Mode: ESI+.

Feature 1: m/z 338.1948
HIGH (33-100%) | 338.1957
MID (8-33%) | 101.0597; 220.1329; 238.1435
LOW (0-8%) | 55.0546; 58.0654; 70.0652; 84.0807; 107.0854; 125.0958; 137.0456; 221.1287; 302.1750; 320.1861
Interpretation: Fragments: 238.1435 C13H20NO3+, 220.1329 C13H18NO2+. Ion formula C18H28NO5+; adduct and structure open. Estimated probability 0.98. RT = 204 s.
Ranked candidates for C18H27NO5 [M+H]+: Neosarranicine, CC=C(C)C(=O)OC1CCN2CCC(COC(=O)C(=CC)CO)C12 11%; 3,6-tigloyloxy-7-hydroxytropane, CC=C(C)C(=O)OC1CC2C(O)C(OC(=O)C(C)=CC)C(C1)N2C 5%; none of these 84%

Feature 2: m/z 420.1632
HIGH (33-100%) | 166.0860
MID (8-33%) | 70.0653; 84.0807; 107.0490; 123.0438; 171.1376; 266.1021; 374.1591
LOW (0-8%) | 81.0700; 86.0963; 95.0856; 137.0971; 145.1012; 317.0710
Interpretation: Peaks explained: 266.1021 C13H16NO5+, 166.0860 C9H12NO2+, 123.0438 C7H7O2+. Best ion formula, uncertain: C21H26NO8+. Estimated probability 0.82. RT = 209 s

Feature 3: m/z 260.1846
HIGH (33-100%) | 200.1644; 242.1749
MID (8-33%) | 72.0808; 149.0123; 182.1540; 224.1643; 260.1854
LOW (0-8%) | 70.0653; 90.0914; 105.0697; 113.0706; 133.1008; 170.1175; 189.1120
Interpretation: Main product ions: 242.1749 C13H24NO3+, 200.1644 C11H22NO2+, 182.1540 C11H20NO+, 72.0808 C4H10N+. Ion formula C13H26NO4+; adduct and structure open. Estimated probability 1.00. RT = 211 s

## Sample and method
Organism: Capra hircus
Mass spectrometer: Q Exactive
Sample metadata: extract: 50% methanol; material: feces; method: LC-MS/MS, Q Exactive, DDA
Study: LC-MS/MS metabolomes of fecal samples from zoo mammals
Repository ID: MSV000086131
